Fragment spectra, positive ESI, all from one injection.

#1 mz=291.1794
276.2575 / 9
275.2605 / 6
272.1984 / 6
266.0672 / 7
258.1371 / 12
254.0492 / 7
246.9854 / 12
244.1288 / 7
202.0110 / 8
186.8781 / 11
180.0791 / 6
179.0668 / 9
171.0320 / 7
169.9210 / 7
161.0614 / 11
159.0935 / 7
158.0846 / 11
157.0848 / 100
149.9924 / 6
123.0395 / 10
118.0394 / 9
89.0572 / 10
Composition C12H28NaO6+; not identified further. Another ion of the same compound would help confirm this. tR 0.8 min.
Assigned peaks: 157.0848 = C8H13O3+ (loss of C4H15NaO3)

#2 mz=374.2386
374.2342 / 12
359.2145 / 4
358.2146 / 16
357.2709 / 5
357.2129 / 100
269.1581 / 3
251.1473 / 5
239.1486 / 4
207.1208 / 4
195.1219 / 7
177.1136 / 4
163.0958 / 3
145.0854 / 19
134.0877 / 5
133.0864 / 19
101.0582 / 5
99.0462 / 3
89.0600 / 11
C15H36NO9+; most likely C15H32O9 as [M+NH4]+. No structure assigned. Likely class: Glycerolipids. tR 2.3 min.
Ranked candidates for C15H32O9 [M+NH4]+: OCCOCCOCCOCCOCC(O)COCCOCCO (in silico) (0.06); 1,3-bis[2-[2-(2-hydroxyethoxy)ethoxy]ethoxy]propan-2-ol, OCCOCCOCCOCC(O)COCCOCCOCCO (0.05); OCCOCCOCCOCCOCCOCC(O)COCCO (in silico) (0.03); not listed (0.86)
Assigned peaks: 89.0600 = C4H9O2+; 101.0582 = C5H9O2+; 133.0864 = C6H13O3+; 145.0854 = C7H13O3+; 195.1219 = C8H19O5+ (loss of C7H17NO4); 357.2129 = C15H33O9+ (loss of NH3); 374.2342 = C15H36NO9+ (precursor)

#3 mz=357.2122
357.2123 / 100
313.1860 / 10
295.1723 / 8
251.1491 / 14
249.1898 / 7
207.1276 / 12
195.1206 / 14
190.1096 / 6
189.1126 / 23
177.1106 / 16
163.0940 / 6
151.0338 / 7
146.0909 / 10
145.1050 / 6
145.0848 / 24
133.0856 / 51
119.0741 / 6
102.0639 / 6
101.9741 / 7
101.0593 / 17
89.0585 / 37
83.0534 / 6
C15H33O9+; most likely C15H32O9 as [M+H]+. No structure assigned. tR 2.3 min.
Ranked candidates for C15H32O9 [M+H]+: 1,3-bis[2-[2-(2-hydroxyethoxy)ethoxy]ethoxy]propan-2-ol, OCCOCCOCCOCC(O)COCCOCCOCCO (0.08); OCCOCCOCC(COCCOCCO)OCCOCCO (0.08); OCCOCCOCCOCCOCCOCCOCC(O)CO (0.04); not listed (0.80)
Assigned peaks: 89.0585 = C4H9O2+; 101.0593 = C5H9O2+; 133.0856 = C6H13O3+; 145.0848 = C7H13O3+; 177.1106 = C8H17O4+ (loss of C7H16O5); 189.1126 = C9H17O4+ (loss of C6H16O5); 251.1491 = C11H23O6+ (loss of C4H10O3); 295.1723 = C13H27O7+ (loss of C2H6O2); 313.1860 = C13H29O8+ (loss of C2H4O); 357.2123 = C15H33O9+ (precursor)

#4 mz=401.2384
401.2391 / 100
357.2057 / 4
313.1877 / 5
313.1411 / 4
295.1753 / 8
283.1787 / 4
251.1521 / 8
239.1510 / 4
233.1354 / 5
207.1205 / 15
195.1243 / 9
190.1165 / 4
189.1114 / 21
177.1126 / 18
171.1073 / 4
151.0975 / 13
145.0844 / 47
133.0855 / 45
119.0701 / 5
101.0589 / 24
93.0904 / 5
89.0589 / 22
C17H37O10+; most likely C17H36O10 as [M+H]+. No structure assigned. tR 2.4 min.
Assigned peaks: 89.0589 = C4H9O2+; 101.0589 = C5H9O2+; 119.0701 = C5H11O3+; 133.0855 = C6H13O3+; 145.0844 = C7H13O3+; 151.0975 = C6H15O4+; 177.1126 = C8H17O4+; 189.1114 = C9H17O4+; 195.1243 = C8H19O5+; 295.1753 = C13H27O7+ (loss of C4H10O3); 313.1877 = C13H29O8+ (loss of C4H8O2); 401.2391 = C17H37O10+ (precursor)

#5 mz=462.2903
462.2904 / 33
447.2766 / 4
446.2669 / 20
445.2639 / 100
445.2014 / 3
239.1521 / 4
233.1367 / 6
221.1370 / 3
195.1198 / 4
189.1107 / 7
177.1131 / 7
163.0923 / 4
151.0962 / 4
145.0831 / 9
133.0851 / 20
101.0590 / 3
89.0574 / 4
C19H44NO11+; most likely C19H40O11 as [M+NH4]+. No structure assigned. Likely class: Glycerolipids. tR 2.5 min.
Ranked candidates for C19H40O11 [M+NH4]+: OCCOCCOCCOCCOCCOCC(O)COCCOCCOCCO (in silico) (0.06); OCCOCCOCCOCCOCC(O)COCCOCCOCCOCCO (in silico) (0.04); not listed (0.90)
Assigned peaks: 133.0851 = C6H13O3+; 151.0962 = C6H15O4+; 177.1131 = C8H17O4+; 189.1107 = C9H17O4+; 233.1367 = C11H21O5+; 445.2639 = C19H41O11+ (loss of NH3); 462.2904 = C19H44NO11+ (precursor)

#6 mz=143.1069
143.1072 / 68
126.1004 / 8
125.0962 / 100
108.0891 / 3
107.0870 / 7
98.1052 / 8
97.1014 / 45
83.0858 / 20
C8H15O2+; most likely C8H14O2 as [M+H]+. No structure assigned. Likely class: Lactones. tR 4.0 min.
Ranked candidates for C8H14O2 [M+H]+: CCCC1CCCC(=O)O1 (0.38); gamma-Octanolactone, CCCCC1CCC(=O)O1 (0.12); not listed (0.50)
Assigned peaks: 83.0858 = C6H11+ (loss of C2H4O2); 97.1014 = C7H13+ (loss of CH2O2); 125.0962 = C8H13O+ (loss of H2O); 143.1072 = C8H15O2+ (precursor)

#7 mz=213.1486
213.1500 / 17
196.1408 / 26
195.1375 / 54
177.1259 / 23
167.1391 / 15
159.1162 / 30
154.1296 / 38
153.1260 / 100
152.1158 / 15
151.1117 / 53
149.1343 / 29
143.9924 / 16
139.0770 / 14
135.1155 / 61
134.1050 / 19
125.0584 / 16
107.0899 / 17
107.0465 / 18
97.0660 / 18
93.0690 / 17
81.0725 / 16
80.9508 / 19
Composition C12H21O3+; not identified further. tR 4.4 min.
Ranked candidates for C12H20O3 [M+H]+: Dihydrojasmonic Acid, CCCCCC1C(=O)CCC1CC(=O)O (0.47); 2-[(1R,5S)-2-oxo-5-pentylcyclopentyl]acetic acid, CCCCCC1CCC(=O)C1CC(=O)O (0.04); not listed (0.49)
Assigned peaks: 93.0690 = C7H9+ (loss of C5H12O3); 97.0660 = C6H9O+ (loss of C6H12O2); 125.0584 = C7H9O2+ (loss of C5H12O); 135.1155 = C10H15+ (loss of C2H6O3); 151.1117 = C10H15O+ (loss of C2H6O2); 153.1260 = C10H17O+ (loss of C2H4O2); 159.1162 = C12H15+ (loss of 3 H2O); 177.1259 = C12H17O+ (loss of 2 H2O); 195.1375 = C12H19O2+ (loss of H2O); 213.1500 = C12H21O3+ (precursor)

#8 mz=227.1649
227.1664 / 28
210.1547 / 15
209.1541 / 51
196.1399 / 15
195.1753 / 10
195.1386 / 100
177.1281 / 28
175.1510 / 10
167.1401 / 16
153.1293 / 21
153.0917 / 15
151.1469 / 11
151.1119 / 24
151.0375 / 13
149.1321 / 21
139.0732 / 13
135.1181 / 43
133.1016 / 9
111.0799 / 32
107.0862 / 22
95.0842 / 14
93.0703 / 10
Composition C13H23O3+; not identified further. tR 5.3 min.
Assigned peaks: 93.0703 = C7H9+ (loss of C6H14O3); 95.0842 = C7H11+ (loss of C6H12O3); 107.0862 = C8H11+ (loss of C5H12O3); 111.0799 = C7H11O+ (loss of C6H12O2); 133.1016 = C10H13+ (loss of C3H10O3); 135.1181 = C10H15+ (loss of C3H8O3); 149.1321 = C11H17+ (loss of C2H6O3); 151.1119 = C10H15O+ (loss of C3H8O2); 151.1469 = C11H19+ (loss of C2H4O3); 153.0917 = C9H13O2+ (loss of C4H10O); 177.1281 = C12H17O+ (loss of CH6O2); 195.1386 = C12H19O2+ (loss of CH4O); 209.1541 = C13H21O2+ (loss of H2O); 227.1664 = C13H23O3+ (precursor)

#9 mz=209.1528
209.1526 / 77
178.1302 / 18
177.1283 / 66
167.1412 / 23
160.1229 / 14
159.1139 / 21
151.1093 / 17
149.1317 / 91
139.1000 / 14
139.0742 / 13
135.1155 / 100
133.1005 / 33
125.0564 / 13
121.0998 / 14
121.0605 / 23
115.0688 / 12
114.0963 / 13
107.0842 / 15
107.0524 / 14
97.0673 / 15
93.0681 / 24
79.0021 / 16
Composition C13H21O2+; not identified further. tR 5.3 min.
Assigned peaks: 107.0842 = C8H11+ (loss of C5H10O2); 121.0998 = C9H13+ (loss of C4H8O2); 133.1005 = C10H13+ (loss of C3H8O2); 135.1155 = C10H15+ (loss of C3H6O2); 139.0742 = C8H11O2+ (loss of C5H10); 149.1317 = C11H17+ (loss of C2H4O2); 177.1283 = C12H17O+ (loss of CH4O); 209.1526 = C13H21O2+ (precursor)

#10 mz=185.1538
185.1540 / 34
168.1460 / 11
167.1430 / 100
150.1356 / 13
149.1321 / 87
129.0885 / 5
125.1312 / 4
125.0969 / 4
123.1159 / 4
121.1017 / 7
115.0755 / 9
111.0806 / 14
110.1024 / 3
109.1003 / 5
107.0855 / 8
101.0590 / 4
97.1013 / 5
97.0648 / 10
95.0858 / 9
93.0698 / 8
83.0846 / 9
Composition C11H21O2+; not identified further. Likely class: Lactones. tR 5.7 min.
Assigned peaks: 83.0846 = C6H11+ (loss of C5H10O2); 93.0698 = C7H9+ (loss of C4H12O2); 95.0858 = C7H11+ (loss of C4H10O2); 97.0648 = C6H9O+ (loss of C5H12O); 97.1013 = C7H13+ (loss of C4H8O2); 107.0855 = C8H11+ (loss of C3H10O2); 109.1003 = C8H13+ (loss of C3H8O2); 111.0806 = C7H11O+ (loss of C4H10O); 115.0755 = C6H11O2+ (loss of C5H10); 121.1017 = C9H13+ (loss of C2H8O2); 123.1159 = C9H15+ (loss of C2H6O2); 125.0969 = C8H13O+ (loss of C3H8O); 149.1321 = C11H17+ (loss of 2 H2O); 167.1430 = C11H19O+ (loss of H2O); 185.1540 = C11H21O2+ (precursor)

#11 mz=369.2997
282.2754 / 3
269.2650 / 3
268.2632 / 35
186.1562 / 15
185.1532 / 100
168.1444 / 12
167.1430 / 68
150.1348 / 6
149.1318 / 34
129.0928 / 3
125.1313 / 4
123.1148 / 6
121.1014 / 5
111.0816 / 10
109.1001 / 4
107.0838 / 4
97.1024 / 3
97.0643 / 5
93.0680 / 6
Composition C22H41O4+; not identified further. tR 5.7 min.
Assigned peaks: 97.0643 = C6H9O+; 111.0816 = C7H11O+; 121.1014 = C9H13+; 125.1313 = C9H17+; 149.1318 = C11H17+; 167.1430 = C11H19O+; 185.1532 = C11H21O2+ (loss of C11H20O2)

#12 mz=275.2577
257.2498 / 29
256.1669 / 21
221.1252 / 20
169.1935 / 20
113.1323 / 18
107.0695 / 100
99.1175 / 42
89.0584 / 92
Ion formula probably C16H35O3+. tR 5.9 min.
Assigned peaks: 99.1175 = C7H15+ (loss of C9H20O3); 107.0695 = C4H11O3+ (loss of C12H24); 113.1323 = C8H17+ (loss of C8H18O3); 169.1935 = C12H25+ (loss of C4H10O3)

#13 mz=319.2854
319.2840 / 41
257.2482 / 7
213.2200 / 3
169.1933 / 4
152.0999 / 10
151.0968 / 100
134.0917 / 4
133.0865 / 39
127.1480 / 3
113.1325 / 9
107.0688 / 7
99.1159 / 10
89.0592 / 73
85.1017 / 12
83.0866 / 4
Composition C18H39O4+; not identified further. Likely class: Organooxygen compounds. tR 6.0 min.
Assigned peaks: 83.0866 = C6H11+; 85.1017 = C6H13+; 99.1159 = C7H15+; 107.0688 = C4H11O3+; 113.1325 = C8H17+; 151.0968 = C6H15O4+ (loss of C12H24); 257.2482 = C16H33O2+ (loss of C2H6O2); 319.2840 = C18H39O4+ (precursor)

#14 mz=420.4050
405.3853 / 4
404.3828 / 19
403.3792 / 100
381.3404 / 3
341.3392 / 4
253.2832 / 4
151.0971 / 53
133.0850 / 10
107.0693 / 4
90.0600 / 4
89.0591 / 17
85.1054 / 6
C24H54NO4+; most likely C24H50O4 as [M+NH4]+. No structure assigned. tR 9.0 min.
Ranked candidates for C24H50O4 [M+NH4]+: 2-[2-(2-octadecoxyethoxy)ethoxy]ethanol, CCCCCCCCCCCCCCCCCCOCCOCCOCCO (0.50); CC(C)CCCCCCCCCCCCCCCOCCOCCOCCO (in silico) (0.03); not listed (0.47)
Assigned peaks: 151.0971 = C6H15O4+; 403.3792 = C24H51O4+ (loss of NH3)

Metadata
Source given for the study: Homo sapiens
Acquired on: maXis
Run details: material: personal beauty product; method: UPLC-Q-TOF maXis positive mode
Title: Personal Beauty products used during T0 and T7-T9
